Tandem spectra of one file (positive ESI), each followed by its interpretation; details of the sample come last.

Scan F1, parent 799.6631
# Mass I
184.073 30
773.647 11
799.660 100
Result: Fragments are those of a sphingomyelin. Mass fits SM 41:2;O2, C46H91N2O6P, as [M+H]+. Retention 7.7 min.
Peak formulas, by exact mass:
184.073 = C5H15NO4P+
773.647 = C44H90N2O6P+ (loss of C2H2)
799.660 = C46H92N2O6P+ (precursor)

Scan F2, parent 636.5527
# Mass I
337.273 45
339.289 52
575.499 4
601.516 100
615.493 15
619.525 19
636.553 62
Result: Head-group and chain ions give diacylglycerol: DG 18:1_18:2, C39H70O5, [M+NH4]+. Retention 7.7 min.
Peak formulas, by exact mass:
337.273 = C21H37O3+
339.289 = C21H39O3+
601.516 = C39H69O4+ (loss of H2O + NH3)
619.525 = C39H71O5+ (loss of NH3)
636.553 = C39H74NO5+ (precursor)

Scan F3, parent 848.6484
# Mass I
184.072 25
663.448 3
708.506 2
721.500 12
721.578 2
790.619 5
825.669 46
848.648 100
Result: Level 3: PC O-42:6 | C50H90NO7P | [M+H]+. Retention 7.7 min.
Peak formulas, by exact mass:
184.072 = C5H15NO4P+
721.500 = C41H72NO7P+•
790.619 = C48H87O6P+•
848.648 = C50H91NO7P+ (precursor)

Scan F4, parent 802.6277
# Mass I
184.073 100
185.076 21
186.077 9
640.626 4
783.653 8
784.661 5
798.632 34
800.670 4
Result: Fragments are those of a phosphatidylcholine. Mass fits PC 37:1, C45H88NO8P, as [M+H]+. Retention 7.8 min.
Peak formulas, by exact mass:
184.073 = C5H15NO4P+

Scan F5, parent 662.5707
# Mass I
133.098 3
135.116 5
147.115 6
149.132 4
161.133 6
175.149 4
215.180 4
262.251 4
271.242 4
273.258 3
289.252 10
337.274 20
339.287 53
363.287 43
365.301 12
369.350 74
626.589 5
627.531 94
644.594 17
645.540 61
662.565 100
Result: Level 3: DG 38:4 | C41H72O5 | [M+NH4]+. Retention 7.9 min.
Peak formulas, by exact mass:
135.116 = C10H15+
149.132 = C11H17+
161.133 = C12H17+
215.180 = C16H23+
289.252 = C20H33O+
337.274 = C21H37O3+
339.287 = C21H39O3+
363.287 = C23H39O3+
369.350 = C27H45+
627.531 = C41H71O4+ (loss of H2O + NH3)
645.540 = C41H73O5+ (loss of NH3)
662.565 = C41H76NO5+ (precursor)

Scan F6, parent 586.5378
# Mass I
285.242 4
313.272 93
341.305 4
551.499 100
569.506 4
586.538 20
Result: DG 16:0_16:0, C35H68O5, [M+NH4]+; diacylglycerol by its class-specific fragments. Retention 7.9 min.
Peak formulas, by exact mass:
313.272 = C19H37O3+
551.499 = C35H67O4+ (loss of H2O + NH3)
586.538 = C35H72NO5+ (precursor)

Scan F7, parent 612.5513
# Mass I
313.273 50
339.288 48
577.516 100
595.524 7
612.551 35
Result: [M+NH4]+ of DG 16:0_18:1, C37H70O5 (rule-based lipid annotation). Retention 8.0 min.
Peak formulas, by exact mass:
313.273 = C19H37O3+
339.288 = C21H39O3+
577.516 = C37H69O4+ (loss of H2O + NH3)
612.551 = C37H74NO5+ (precursor)

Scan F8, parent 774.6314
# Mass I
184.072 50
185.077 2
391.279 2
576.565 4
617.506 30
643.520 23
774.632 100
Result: ether phosphatidylcholine; PC O-36:1; C44H88NO7P; [M+H]+. Retention 8.1 min.
Peak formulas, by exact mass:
184.072 = C5H15NO4P+
643.520 = C41H72O3P+
774.632 = C44H89NO7P+ (precursor)

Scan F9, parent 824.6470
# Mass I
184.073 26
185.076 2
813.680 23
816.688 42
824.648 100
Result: ether phosphatidylcholine; PC O-40:4; C48H90NO7P; [M+H]+. Retention 8.1 min.
Peak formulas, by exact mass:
184.073 = C5H15NO4P+
824.648 = C48H91NO7P+ (precursor)

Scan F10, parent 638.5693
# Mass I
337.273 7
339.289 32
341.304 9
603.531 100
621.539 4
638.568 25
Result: Head-group and chain ions give diacylglycerol: DG 18:1_18:1, C39H72O5, [M+NH4]+. Retention 8.1 min.
Peak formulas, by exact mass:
337.273 = C21H37O3+
339.289 = C21H39O3+
341.304 = C21H41O3+
603.531 = C39H71O4+ (loss of H2O + NH3)
638.568 = C39H76NO5+ (precursor)

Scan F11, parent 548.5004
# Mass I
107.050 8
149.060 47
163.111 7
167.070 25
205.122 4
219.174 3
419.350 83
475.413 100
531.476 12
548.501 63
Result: Ion formula C35H66NO3+; adduct and structure open. Likely class: Fatty Acyls. Confidence 1.00. Retention 8.2 min.
Peak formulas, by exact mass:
107.050 = C7H7O+
149.060 = C9H9O2+
163.111 = C11H15O+
167.070 = C9H11O3+
419.350 = C27H47O3+
475.413 = C31H55O3+ (loss of C4H11N)
531.476 = C35H63O3+ (loss of NH3)
548.501 = C35H66NO3+ (precursor)

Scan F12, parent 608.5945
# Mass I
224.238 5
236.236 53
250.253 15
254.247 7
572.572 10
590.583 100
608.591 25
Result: Ion formula C39H78NO3+; adduct and structure open. Likely class: Sphingolipids. Confidence 1.00. Retention 8.3 min.
Peak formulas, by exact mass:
224.238 = C15H30N+
236.236 = C16H30N+
250.253 = C17H32N+
254.247 = C16H32NO+
572.572 = C39H74NO+ (loss of 2 H2O)
590.583 = C39H76NO2+ (loss of H2O)
608.591 = C39H78NO3+ (precursor)

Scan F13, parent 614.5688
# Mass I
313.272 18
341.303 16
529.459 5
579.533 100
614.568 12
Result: Level 3: C37H72O5 | [M+NH4]+ | DG 16:0_18:0 or isomer. Class: diacylglycerol. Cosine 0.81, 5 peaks. Retention 8.4 min.
Peak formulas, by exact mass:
313.272 = C19H37O3+
341.303 = C21H41O3+
579.533 = C37H71O4+ (loss of H2O + NH3)
614.568 = C37H76NO5+ (precursor)

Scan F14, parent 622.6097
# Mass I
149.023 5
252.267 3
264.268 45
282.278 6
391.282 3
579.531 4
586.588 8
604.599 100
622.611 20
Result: ceramide; Cer 18:1;O2/22:0; C40H79NO3; [M+H]+. Retention 8.5 min.
Peak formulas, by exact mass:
264.268 = C18H34N+
282.278 = C18H36NO+
586.588 = C40H76NO+ (loss of 2 H2O)
604.599 = C40H78NO2+ (loss of H2O)
622.611 = C40H80NO3+ (precursor)

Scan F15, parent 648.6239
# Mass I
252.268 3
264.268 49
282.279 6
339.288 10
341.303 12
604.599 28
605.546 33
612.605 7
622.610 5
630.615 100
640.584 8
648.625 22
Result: Lipid: Cer 18:1;O2/24:1 (C42H81NO3, [M+H]+). Retention 8.5 min.
Peak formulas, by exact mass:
264.268 = C18H34N+
282.279 = C18H36NO+
339.288 = C21H39O3+
341.303 = C21H41O3+
604.599 = C40H78NO2+ (loss of C2H4O)
612.605 = C42H78NO+ (loss of 2 H2O)
622.610 = C40H80NO3+ (loss of C2H2)
630.615 = C42H80NO2+ (loss of H2O)
648.625 = C42H82NO3+ (precursor)

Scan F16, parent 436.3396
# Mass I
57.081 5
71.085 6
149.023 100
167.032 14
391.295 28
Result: Ion formula C26H46NO4+; adduct and structure open. Likely class: Benzene and substituted derivatives. Confidence 0.93. Retention 8.7 min.
Peak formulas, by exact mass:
71.085 = C5H11+
149.023 = C8H5O3+
167.032 = C8H7O4+
Possible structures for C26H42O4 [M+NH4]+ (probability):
Dinonyl phthalate, CCCCCCCCCOC(=O)c1ccccc1C(=O)OCCCCCCCCC, p=25%
2-octadecoxycarbonylbenzoic acid, CCCCCCCCCCCCCCCCCCOC(=O)c1ccccc1C(=O)O, p=7%
Octyl decyl phthalate, CCCCCCCCCCOC(=O)c1ccccc1C(=O)OCCCCCCCC, p=7%
2-(2-methylheptadecan-4-yloxycarbonyl)benzoic acid, CCCCCCCCCCCCCC(CC(C)C)OC(=O)c1ccccc1C(=O)O, p=5%
2-(16-methylheptadecan-5-yloxycarbonyl)benzoic acid, CCCCC(CCCCCCCCCCC(C)C)OC(=O)c1ccccc1C(=O)O, p=5%
none of these, p=51%

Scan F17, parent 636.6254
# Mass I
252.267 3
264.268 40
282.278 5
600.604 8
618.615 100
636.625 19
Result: Level 3: Cer 18:1;O2/23:0 | C41H81NO3 | [M+H]+. Retention 8.7 min.
Peak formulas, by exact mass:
264.268 = C18H34N+
282.278 = C18H36NO+
600.604 = C41H78NO+ (loss of 2 H2O)
618.615 = C41H80NO2+ (loss of H2O)
636.625 = C41H82NO3+ (precursor)

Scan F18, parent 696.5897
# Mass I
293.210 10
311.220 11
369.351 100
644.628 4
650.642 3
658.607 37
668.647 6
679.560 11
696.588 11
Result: Ion C45H78NO4+, likely [M+NH4]+ of C45H74O4; structure open. Likely class: Steroids and steroid derivatives. Confidence 0.95. Retention 8.8 min.
Peak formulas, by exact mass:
293.210 = C18H29O3+
311.220 = C18H31O4+
369.351 = C27H45+
679.560 = C45H75O4+ (loss of NH3)
696.588 = C45H78NO4+ (precursor)

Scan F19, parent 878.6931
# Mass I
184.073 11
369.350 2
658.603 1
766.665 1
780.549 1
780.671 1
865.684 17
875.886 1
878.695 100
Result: Lipid: PC O-44:5 (C52H96NO7P, [M+H]+). Retention 8.8 min.
Peak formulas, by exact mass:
184.073 = C5H15NO4P+
369.350 = C27H45+
878.695 = C52H97NO7P+ (precursor)

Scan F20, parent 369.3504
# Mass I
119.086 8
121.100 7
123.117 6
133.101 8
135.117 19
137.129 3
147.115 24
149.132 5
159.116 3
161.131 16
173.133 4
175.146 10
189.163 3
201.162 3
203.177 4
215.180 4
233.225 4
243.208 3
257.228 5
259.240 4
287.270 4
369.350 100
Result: Ion formula C27H45+; adduct and structure open. Likely class: Steroids and steroid derivatives. Possibly formed in the source. Confidence 1.00. Retention 8.8 min.
Peak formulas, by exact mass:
119.086 = C9H11+
121.100 = C9H13+
123.117 = C9H15+
133.101 = C10H13+
135.117 = C10H15+
147.115 = C11H15+
149.132 = C11H17+
159.116 = C12H15+
189.163 = C14H21+
215.180 = C16H23+
233.225 = C17H29+
369.350 = C27H45+ (precursor)

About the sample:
Source: Homo sapiens
Study design: Human plasma lipidomics after dietary interventions: a saturated versus monounsaturated fat diet for 4 weeks, or overfeeding for 2 weeks. Runs are mostly individual plasma samples plus reference pooled samples.
Material: plasma
Title: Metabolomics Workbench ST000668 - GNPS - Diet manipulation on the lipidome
